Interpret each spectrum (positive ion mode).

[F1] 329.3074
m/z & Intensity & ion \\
83.085 & 8.5 & C6H11+ \\
97.101 & 6.2 & C7H13+ \\
121.102 & 11.0 & C9H13+ \\
135.117 & 6.7 & C10H15+ \\
149.135 & 7.4 & C11H17+ \\
247.244 & 21.9 & C18H31+ (C2H10O3 lost) \\
265.255 & 34.1 & C18H33O+ (C2H8O2 lost) \\
266.260 & 8.0 &  \\
311.297 & 100.0 & C20H39O2+ (H2O lost) \\
312.299 & 20.4 &  \\
Annotation: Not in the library, but it fragments like Methyl 12-hydroxyoctadecanoate (CCCCCCC(O)CCCCCCCCCCC(=O)OC) offset by +14.0157 = +CH2. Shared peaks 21, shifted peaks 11. That gives C20H40O3 ([M+H]+). Likely change: one more CH2 (methylated form or homolog). The link is tentative. It comes off at 10.4 min.

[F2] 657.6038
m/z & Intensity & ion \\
121.102 & 2.3 &  \\
247.245 & 8.9 & C18H31+ \\
265.257 & 11.5 & C18H33O+ \\
266.256 & 3.0 &  \\
311.297 & 100.0 & C20H39O2+ \\
312.299 & 14.3 &  \\
313.298 & 2.0 &  \\
329.307 & 5.3 & C20H41O3+ \\
Annotation: Composition C40H81O6+; not identified further. Class: Fatty Acyls. Confidence 0.99. It comes off at 10.4 min.

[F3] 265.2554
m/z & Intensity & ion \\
83.085 & 12.9 & C6H11+ \\
123.127 & 10.5 &  \\
125.132 & 14.8 & C9H17+ \\
135.118 & 25.3 & C10H15+ \\
158.983 & 9.4 &  \\
163.150 & 13.7 & C12H19+ \\
186.109 & 8.9 &  \\
247.244 & 22.9 & C18H31+ (H2O lost) \\
248.248 & 9.7 &  \\
265.256 & 100.0 & C18H33O+ precursor \\
Annotation: Composition C18H33O+; not identified further. Possibly formed in the source. Confidence 0.94. It comes off at 10.4 min.

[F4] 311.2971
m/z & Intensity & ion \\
83.085 & 8.4 & C6H11+ \\
97.102 & 10.7 & C7H13+ \\
121.103 & 11.2 & C9H13+ \\
135.118 & 13.7 & C10H15+ \\
149.134 & 8.5 & C11H17+ \\
247.245 & 44.6 & C18H31+ (C2H8O2 lost) \\
248.248 & 8.6 &  \\
265.256 & 60.4 & C18H33O+ (C2H6O lost) \\
266.258 & 14.0 &  \\
311.298 & 100.0 & C20H39O2+ precursor \\
Annotation: C20H38O2, seen as [M+H]+: FA 18:1 ethyl ester. Co-elutes with F1, which gives this ion as a fragment: possibly formed in the source. It comes off at 10.4 min.

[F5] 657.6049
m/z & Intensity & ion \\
135.119 & 3.1 &  \\
149.134 & 2.5 &  \\
247.244 & 9.2 & C18H31+ \\
265.256 & 17.5 & C18H33O+ \\
266.259 & 2.1 &  \\
311.297 & 100.0 & C20H39O2+ \\
312.301 & 18.8 &  \\
329.307 & 4.0 & C20H41O3+ \\
Annotation: Composition C40H81O6+; not identified further. Class: Fatty Acyls. Confidence 0.99. It comes off at 10.4 min.

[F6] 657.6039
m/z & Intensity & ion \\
135.118 & 2.4 &  \\
149.134 & 2.8 &  \\
247.245 & 11.3 & C18H31+ \\
248.249 & 2.0 &  \\
265.255 & 12.9 & C18H33O+ \\
266.259 & 2.5 &  \\
311.296 & 100.0 & C20H39O2+ \\
312.300 & 18.7 &  \\
313.303 & 3.6 &  \\
329.308 & 4.8 & C20H41O3+ \\
Annotation: Composition C40H81O6+; not identified further. Class: Fatty Acyls. Confidence 0.99. It comes off at 10.4 min.

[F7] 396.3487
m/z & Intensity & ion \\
86.096 & 61.7 & C5H12N+ \\
87.098 & 2.4 &  \\
95.084 & 2.7 & C7H11+ \\
123.115 & 2.9 &  \\
132.103 & 100.0 & C6H14NO2+ \\
133.107 & 3.1 &  \\
135.118 & 2.7 & C10H15+ \\
331.376 & 2.4 &  \\
350.340 & 5.8 & C23H44NO+ (CH2O2 lost) \\
396.348 & 56.8 & C24H46NO3+ precursor \\
Annotation: Level 3: C24H45NO3 | [M+H]+ | FA 18:1 amide of leucine or isomer. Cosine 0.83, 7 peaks. It comes off at 10.5 min.

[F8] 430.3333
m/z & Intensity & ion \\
97.100 & 4.4 &  \\
120.080 & 62.2 & C8H10N+ \\
129.067 & 5.3 &  \\
149.060 & 5.8 & C9H9O2+ \\
166.087 & 100.0 & C9H12NO2+ \\
251.172 & 5.3 &  \\
384.331 & 4.4 & C26H42NO+ (CH2O2 lost) \\
412.134 & 5.6 &  \\
428.208 & 6.4 &  \\
430.331 & 42.8 & C27H44NO3+ precursor \\
Annotation: Composition C27H44NO3+; not identified further. Confidence 1.00. It comes off at 10.5 min.

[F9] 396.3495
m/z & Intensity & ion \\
86.096 & 46.4 & C5H12N+ \\
87.098 & 4.2 &  \\
95.087 & 3.4 & C7H11+ \\
121.100 & 4.4 &  \\
132.104 & 100.0 & C6H14NO2+ \\
133.107 & 2.6 &  \\
350.347 & 9.6 & C23H44NO+ (CH2O2 lost) \\
351.345 & 3.5 &  \\
378.334 & 4.2 &  \\
396.349 & 50.6 & C24H46NO3+ precursor \\
Annotation: C24H45NO3, [M+H]+: FA 18:1 amide of leucine or an isomer (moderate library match). (N-acyl amide). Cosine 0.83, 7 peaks. It comes off at 10.5 min.

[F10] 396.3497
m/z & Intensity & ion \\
79.053 & 3.7 & C6H7+ \\
86.096 & 60.4 & C5H12N+ \\
87.098 & 6.4 &  \\
132.103 & 100.0 & C6H14NO2+ \\
133.106 & 10.7 &  \\
163.154 & 3.7 &  \\
350.345 & 10.7 & C23H44NO+ (CH2O2 lost) \\
351.348 & 3.5 &  \\
378.334 & 7.9 &  \\
396.346 & 57.6 & C24H46NO3+ precursor \\
Annotation: Level 3: C24H45NO3 | [M+H]+ | FA 18:1 amide of leucine or isomer. (N-acyl amide). It comes off at 10.5 min.

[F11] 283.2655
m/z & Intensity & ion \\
81.070 & 86.7 &  \\
83.082 & 70.4 &  \\
121.103 & 83.7 & C9H13+ \\
135.117 & 84.4 & C10H15+ \\
139.113 & 80.8 & C9H15O+ \\
149.133 & 65.9 & C11H17+ \\
185.153 & 65.2 & C11H21O2+ (C7H14 lost) \\
247.241 & 100.0 & C18H31+ (2 H2O lost) \\
248.249 & 64.5 &  \\
265.257 & 96.3 & C18H33O+ (H2O lost) \\
Annotation: C18H34O2, [M+H]+: FA 18:1 or an isomer (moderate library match). Compound class: fatty acid. It comes off at 10.5 min.

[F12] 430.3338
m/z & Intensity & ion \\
106.062 & 6.6 &  \\
109.101 & 3.8 & C8H13+ \\
120.082 & 100.0 & C8H10N+ \\
121.085 & 6.2 &  \\
149.058 & 6.0 &  \\
166.087 & 71.7 & C9H12NO2+ \\
167.091 & 8.3 &  \\
226.942 & 3.9 &  \\
415.315 & 4.3 &  \\
430.332 & 38.4 & C27H44NO3+ precursor \\
Annotation: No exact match. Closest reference: FA 17:1 amide of phenylalanine ([M+H]+ 416.3159), shifted by +14.0157 (+CH2). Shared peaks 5, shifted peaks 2. So [M+H]+ of C27H43NO3. The formula is firmer than the structure. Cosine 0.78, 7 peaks. It comes off at 10.5 min.

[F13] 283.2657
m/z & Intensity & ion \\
97.100 & 40.0 & C7H13+ \\
111.082 & 41.8 & C7H11O+ \\
111.118 & 41.8 & C8H15+ \\
125.098 & 41.2 & C8H13O+ \\
135.118 & 40.6 & C10H15+ \\
167.146 & 47.3 & C11H19O+ \\
203.139 & 37.0 &  \\
247.243 & 51.5 & C18H31+ (2 H2O lost) \\
265.255 & 100.0 & C18H33O+ (H2O lost) \\
283.264 & 50.9 & C18H35O2+ precursor \\
Annotation: [M+H]+ of FA 18:1, C18H34O2. Confidence 0.90. It comes off at 10.5 min.

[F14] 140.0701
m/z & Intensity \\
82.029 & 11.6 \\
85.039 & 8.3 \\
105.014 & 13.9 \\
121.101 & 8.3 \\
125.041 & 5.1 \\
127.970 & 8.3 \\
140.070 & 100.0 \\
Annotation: Unassigned. It comes off at 10.6 min.

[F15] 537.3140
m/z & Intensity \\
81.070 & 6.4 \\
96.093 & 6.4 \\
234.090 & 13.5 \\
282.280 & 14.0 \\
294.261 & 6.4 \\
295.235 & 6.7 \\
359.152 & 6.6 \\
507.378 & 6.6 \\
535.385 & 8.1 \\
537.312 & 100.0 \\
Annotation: Unknown. It comes off at 11.4 min.

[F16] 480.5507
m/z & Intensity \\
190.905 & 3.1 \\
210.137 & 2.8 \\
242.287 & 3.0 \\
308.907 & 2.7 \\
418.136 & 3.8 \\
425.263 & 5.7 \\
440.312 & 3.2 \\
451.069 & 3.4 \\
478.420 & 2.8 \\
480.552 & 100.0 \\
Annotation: No confident match or formula. It comes off at 11.8 min.

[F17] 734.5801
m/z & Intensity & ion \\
264.272 & 21.6 & C18H34N+ \\
282.280 & 39.7 & C18H36NO+ \\
300.291 & 12.5 & C18H38NO2+ \\
536.498 & 11.0 &  \\
554.517 & 65.7 & C34H68NO4+ \\
555.518 & 18.2 &  \\
572.524 & 100.0 & C34H70NO5+ \\
573.528 & 46.0 &  \\
574.528 & 10.1 &  \\
731.477 & 11.9 &  \\
Annotation: Ion C40H80NO10+, likely [M+H]+ of C40H79NO10; structure open. Class: Sphingolipids. Confidence 0.95. It comes off at 11.8 min.

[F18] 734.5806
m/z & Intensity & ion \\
184.075 & 15.0 &  \\
264.271 & 13.8 & C18H34N+ \\
282.280 & 37.8 & C18H36NO+ \\
300.296 & 14.4 &  \\
536.512 & 12.9 & C34H66NO3+ \\
554.512 & 52.0 & C34H68NO4+ \\
555.514 & 14.4 &  \\
572.527 & 100.0 & C34H70NO5+ \\
573.531 & 30.8 &  \\
574.536 & 14.1 &  \\
Annotation: Ion C40H80NO10+, likely [M+H]+ of C40H79NO10; structure open. Class: Sphingolipids. Confidence 0.95. It comes off at 11.9 min.

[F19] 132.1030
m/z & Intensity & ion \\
86.096 & 100.0 & C5H12N+ (CH2O2 lost) \\
87.097 & 4.6 &  \\
88.003 & 5.4 &  \\
98.011 & 2.3 &  \\
101.015 & 2.3 &  \\
132.103 & 91.7 & C6H14NO2+ precursor \\
Annotation: Ion C6H14NO2+, likely [M+H]+ of C6H13NO2; structure open. Confidence 0.96. It comes off at 12.5 min.
Chance of each structure for C6H13NO2 [M+H]+: Leucine, CC(C)CC(N)C(=O)O, p=0.06 | Isoleucine, CCC(C)C(N)C(=O)O, p=0.06 | Norleucine, CCCCC(N)C(=O)O, p=0.04 | something else, p=0.84

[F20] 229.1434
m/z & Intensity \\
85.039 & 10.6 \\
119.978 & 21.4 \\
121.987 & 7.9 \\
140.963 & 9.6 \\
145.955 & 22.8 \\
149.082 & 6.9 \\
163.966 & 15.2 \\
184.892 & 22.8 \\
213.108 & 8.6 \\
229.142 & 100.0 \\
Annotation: No confident match or formula. It comes off at 12.5 min.

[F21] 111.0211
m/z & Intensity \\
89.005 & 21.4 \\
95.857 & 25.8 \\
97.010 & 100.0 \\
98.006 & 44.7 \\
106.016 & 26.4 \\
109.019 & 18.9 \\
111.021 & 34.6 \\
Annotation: Unknown. It comes off at 12.5 min.

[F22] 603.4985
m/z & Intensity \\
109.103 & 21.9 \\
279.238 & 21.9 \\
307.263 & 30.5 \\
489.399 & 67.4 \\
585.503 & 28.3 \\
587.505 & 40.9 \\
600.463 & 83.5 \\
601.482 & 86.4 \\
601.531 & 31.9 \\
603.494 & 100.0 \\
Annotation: Unknown. It comes off at 12.7 min.

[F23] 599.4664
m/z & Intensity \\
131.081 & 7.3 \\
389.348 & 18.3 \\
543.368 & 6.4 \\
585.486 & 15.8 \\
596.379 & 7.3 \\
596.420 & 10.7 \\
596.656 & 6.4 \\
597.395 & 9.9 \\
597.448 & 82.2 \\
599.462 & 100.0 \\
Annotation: No confident match or formula. It comes off at 12.7 min.

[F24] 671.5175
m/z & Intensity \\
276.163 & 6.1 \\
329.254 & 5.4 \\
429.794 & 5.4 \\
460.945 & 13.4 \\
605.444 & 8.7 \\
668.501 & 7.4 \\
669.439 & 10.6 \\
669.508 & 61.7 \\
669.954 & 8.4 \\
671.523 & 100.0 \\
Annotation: Unknown. It comes off at 12.9 min.

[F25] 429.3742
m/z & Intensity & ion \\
149.099 & 3.2 &  \\
163.116 & 6.9 &  \\
165.093 & 32.8 & C10H13O2+ \\
176.085 & 5.1 &  \\
177.091 & 4.9 & C11H13O2+ \\
188.112 & 3.3 &  \\
205.123 & 3.5 & C13H17O2+ \\
233.154 & 5.0 & C15H21O2+ \\
427.315 & 5.7 &  \\
429.374 & 100.0 & C29H49O2+ precursor \\
Annotation: Composition C29H49O2+; not identified further. Confidence 0.95. It comes off at 12.9 min.

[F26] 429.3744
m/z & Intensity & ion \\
149.098 & 6.7 & C10H13O+ \\
163.113 & 5.4 & C11H15O+ \\
165.092 & 34.3 & C10H13O2+ \\
166.094 & 3.6 &  \\
175.116 & 2.8 &  \\
177.092 & 9.6 & C11H13O2+ \\
191.110 & 6.3 & C12H15O2+ \\
205.122 & 3.8 & C13H17O2+ \\
427.304 & 6.1 &  \\
429.375 & 100.0 & C29H49O2+ precursor \\
Annotation: Composition C29H49O2+; not identified further. Class: Prenol lipids. Confidence 0.98. It comes off at 12.9 min.
Chance of each structure for C29H48O2 [M+H]+: Cc1c(C)c2c(c(C)c1O)CCC(C)(C=CCC(C)CCCC(C)CCCC(C)C)O2, p=0.26 | something else, p=0.74

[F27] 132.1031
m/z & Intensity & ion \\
86.071 & 3.5 &  \\
86.096 & 100.0 & C5H12N+ (CH2O2 lost) \\
98.963 & 3.5 &  \\
120.028 & 3.0 &  \\
121.967 & 2.4 &  \\
132.103 & 84.2 & C6H14NO2+ precursor \\
Annotation: Ion C6H14NO2+, likely [M+H]+ of C6H13NO2; structure open. Class: Carboxylic acids and derivatives. Confidence 0.91. It comes off at 13.6 min.
Chance of each structure for C6H13NO2 [M+H]+: Isoleucine, CCC(C)C(N)C(=O)O, p=0.30 | Leucine, CC(C)CC(N)C(=O)O, p=0.05 | something else, p=0.65

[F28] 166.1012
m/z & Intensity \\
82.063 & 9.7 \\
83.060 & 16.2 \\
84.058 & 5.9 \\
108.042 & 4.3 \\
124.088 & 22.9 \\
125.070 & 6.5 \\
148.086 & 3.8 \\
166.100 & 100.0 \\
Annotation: Not annotated. It comes off at 14.3 min.

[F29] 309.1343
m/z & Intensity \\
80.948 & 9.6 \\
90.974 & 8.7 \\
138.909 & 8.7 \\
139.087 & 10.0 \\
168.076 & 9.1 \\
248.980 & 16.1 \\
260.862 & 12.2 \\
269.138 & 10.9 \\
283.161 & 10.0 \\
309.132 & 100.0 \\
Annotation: Unknown. It comes off at 14.4 min.

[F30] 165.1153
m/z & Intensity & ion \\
83.046 & 9.5 &  \\
83.061 & 20.8 & C4H7N2+ (C4H6N2 lost) \\
110.865 & 9.2 &  \\
124.089 & 44.4 & C6H10N3+ (C2H3N lost) \\
125.083 & 5.5 & C5H9N4+ (C3H4 lost) \\
147.094 & 11.8 &  \\
147.964 & 7.8 &  \\
148.088 & 61.1 & C8H10N3+ (NH3 lost) \\
149.095 & 6.1 &  \\
165.115 & 100.0 & C8H13N4+ precursor \\
Annotation: Composition C8H13N4+; not identified further. Confidence 1.00. It comes off at 14.6 min.

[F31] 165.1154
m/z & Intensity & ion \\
83.062 & 11.2 & C4H7N2+ (C4H6N2 lost) \\
110.099 & 4.8 & C7H12N+ (CHN3 lost) \\
121.082 & 3.4 &  \\
123.093 & 3.6 & C7H11N2+ (CH2N2 lost) \\
124.089 & 12.3 & C6H10N3+ (C2H3N lost) \\
125.082 & 17.0 & C5H9N4+ (C3H4 lost) \\
148.089 & 28.0 & C8H10N3+ (NH3 lost) \\
149.081 & 4.1 & C7H9N4+ (CH4 lost) \\
149.109 & 4.8 &  \\
165.113 & 100.0 & C8H13N4+ precursor \\
Annotation: Composition C8H13N4+; not identified further. Confidence 1.00. It comes off at 14.6 min.

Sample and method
Species: Mus musculus
Acquired on: maXis
Preparation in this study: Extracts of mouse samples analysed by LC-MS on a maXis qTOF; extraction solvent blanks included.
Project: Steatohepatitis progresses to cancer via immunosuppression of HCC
